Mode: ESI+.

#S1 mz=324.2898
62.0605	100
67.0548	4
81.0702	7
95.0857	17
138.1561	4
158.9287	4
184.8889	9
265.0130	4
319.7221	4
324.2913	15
Fragments are those of a N-acylethanolamine. Mass fits NAE 18:2, C20H37NO2, as [M+H]+. Double-bond position and branching are not determined. Eluted at 8.1 min.
Peaks:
62.0605: C2H8NO+
81.0702: C6H9+
95.0857: C7H11+
324.2913: C20H38NO2+ (precursor)

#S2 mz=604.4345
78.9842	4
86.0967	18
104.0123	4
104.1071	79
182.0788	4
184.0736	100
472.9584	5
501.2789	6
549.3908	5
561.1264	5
Fragments are those of a lysophosphatidylcholine. Mass fits LPC 24:2, C32H62NO7P, as [M+H]+. The chain is known only by its carbons and double bonds. Eluted at 7.7 min.
Peaks:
86.0967: C5H12N+
104.1071: C5H14NO+
184.0736: C5H15NO4P+
549.3908: C29H58O7P+ (loss of C3H5N)

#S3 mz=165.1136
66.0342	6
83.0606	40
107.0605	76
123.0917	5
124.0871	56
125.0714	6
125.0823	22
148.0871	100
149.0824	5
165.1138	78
Ion formula C8H13N4+; adduct and structure open. Confidence 1.00. Eluted at 11.8 min.
Peaks:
66.0342: C4H4N+ (loss of C4H9N3)
83.0606: C4H7N2+ (loss of C4H6N2)
107.0605: C6H7N2+ (loss of C2H6N2)
123.0917: C7H11N2+ (loss of CH2N2)
124.0871: C6H10N3+ (loss of C2H3N)
125.0823: C5H9N4+ (loss of C3H4)
148.0871: C8H10N3+ (loss of NH3)
149.0824: C7H9N4+ (loss of CH4)
165.1138: C8H13N4+ (precursor)

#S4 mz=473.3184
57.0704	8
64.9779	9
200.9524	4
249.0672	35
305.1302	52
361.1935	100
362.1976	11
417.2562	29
Ion C29H46O3P+, likely [M+H]+ of C29H45O3P; structure open. Class: Benzene and substituted derivatives. Confidence 0.93. Eluted at 9.0 min.
Peaks:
57.0704: C4H9+
249.0672: C13H14O3P+
305.1302: C17H22O3P+ (loss of C12H24)
361.1935: C21H30O3P+ (loss of C8H16)
417.2562: C25H38O3P+ (loss of C4H8)
Possible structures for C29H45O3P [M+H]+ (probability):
25% CC(C)(C)c1ccc(OP(C)(=O)Oc2ccc(C(C)(C)C)cc2C(C)(C)C)c(C(C)(C)C)c1
14% bis(2,4-ditert-butylphenyl) methyl phosphite, COP(Oc1ccc(C(C)(C)C)cc1C(C)(C)C)Oc1ccc(C(C)(C)C)cc1C(C)(C)C
11% Cc1cc(C(C)(C)C)c(OP(O)Oc2ccc(C(C)(C)C)cc2C(C)(C)C)c(C(C)(C)C)c1
50% other

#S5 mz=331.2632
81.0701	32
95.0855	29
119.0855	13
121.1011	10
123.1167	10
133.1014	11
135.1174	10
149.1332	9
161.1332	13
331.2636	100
Ion formula C22H35O2+; adduct and structure open. Class: Fatty Acyls. Confidence 1.00. Eluted at 7.8 min.
Peaks:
81.0701: C6H9+
95.0855: C7H11+
119.0855: C9H11+
121.1011: C9H13+
123.1167: C9H15+
133.1014: C10H13+ (loss of C12H22O2)
135.1174: C10H15+ (loss of C12H20O2)
149.1332: C11H17+ (loss of C11H18O2)
161.1332: C12H17+ (loss of C10H18O2)
331.2636: C22H35O2+ (precursor)

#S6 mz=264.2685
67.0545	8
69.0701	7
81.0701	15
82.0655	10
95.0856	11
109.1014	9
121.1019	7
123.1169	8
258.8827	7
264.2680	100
Ion formula C18H34N+; adduct and structure open. Confidence 0.99. Eluted at 8.6 min.
Peaks:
67.0545: C5H7+ (loss of C13H27N)
69.0701: C5H9+ (loss of C13H25N)
81.0701: C6H9+ (loss of C12H25N)
82.0655: C5H8N+ (loss of C13H26)
95.0856: C7H11+ (loss of C11H23N)
109.1014: C8H13+ (loss of C10H21N)
121.1019: C9H13+ (loss of C9H21N)
123.1169: C9H15+ (loss of C9H19N)
264.2680: C18H34N+ (precursor)

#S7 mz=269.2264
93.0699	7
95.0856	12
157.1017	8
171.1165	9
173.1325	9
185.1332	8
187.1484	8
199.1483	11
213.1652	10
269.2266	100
Ion formula C20H29+; adduct and structure open. Confidence 1.00. Eluted at 7.8 min.
Peaks:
93.0699: C7H9+ (loss of C13H20)
95.0856: C7H11+ (loss of C13H18)
157.1017: C12H13+ (loss of C8H16)
171.1165: C13H15+ (loss of C7H14)
173.1325: C13H17+ (loss of C7H12)
185.1332: C14H17+ (loss of C6H12)
187.1484: C14H19+ (loss of C6H10)
199.1483: C15H19+ (loss of C5H10)
269.2266: C20H29+ (precursor)

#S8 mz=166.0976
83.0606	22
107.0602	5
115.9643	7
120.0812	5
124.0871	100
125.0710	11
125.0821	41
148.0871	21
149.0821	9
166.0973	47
Ion C8H12N3O+, likely [M+H]+ of C8H11N3O; structure open. Confidence 0.97. Eluted at 11.8 min.
Peaks:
83.0606: C4H7N2+ (loss of C4H5NO)
107.0602: C6H7N2+ (loss of C2H5NO)
124.0871: C6H10N3+ (loss of C2H2O)
125.0710: C6H9N2O+ (loss of C2H3N)
148.0871: C8H10N3+ (loss of H2O)
166.0973: C8H12N3O+ (precursor)

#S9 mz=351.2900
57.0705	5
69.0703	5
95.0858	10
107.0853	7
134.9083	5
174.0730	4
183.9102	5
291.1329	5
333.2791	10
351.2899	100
Ion formula C22H39O3+; adduct and structure open. Confidence 0.95. Eluted at 8.4 min.
Peaks:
57.0705: C4H9+
69.0703: C5H9+
95.0858: C7H11+
107.0853: C8H11+
333.2791: C22H37O2+ (loss of H2O)
351.2899: C22H39O3+ (precursor)
Possible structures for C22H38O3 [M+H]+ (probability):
9% C=C1CCC2C(C)(C)C(O)CCC2(C)C1CCC(C)CCOC(C)=O
6% CCCCCCCCCCCCCC(O)=C1C(=O)CC(C)(C)CC1=O
4% CC(=O)OCCC(C)CCC1C(C)=CCC2C(C)(C)C(O)CCC12C
81% other

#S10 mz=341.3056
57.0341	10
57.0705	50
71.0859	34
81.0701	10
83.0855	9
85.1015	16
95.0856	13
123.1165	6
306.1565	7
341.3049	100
Ion formula C21H41O3+; adduct and structure open. Class: Glycerolipids. Possibly formed in the source. Confidence 1.00. Eluted at 8.1 min.
Peaks:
57.0341: C3H5O+
57.0705: C4H9+
71.0859: C5H11+
81.0701: C6H9+
83.0855: C6H11+
85.1015: C6H13+
95.0856: C7H11+
123.1165: C9H15+
341.3049: C21H41O3+ (precursor)

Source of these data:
Organism: Mus musculus
Mass spectrometer: Q Exactive
Study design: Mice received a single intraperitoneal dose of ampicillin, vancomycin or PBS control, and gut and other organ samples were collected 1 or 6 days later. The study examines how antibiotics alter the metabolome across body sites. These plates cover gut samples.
Extract: methanol-water (1:1)
Material: jejunum
Method: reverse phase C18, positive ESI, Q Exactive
Title: ABX 3D Mouse Plates 1-16
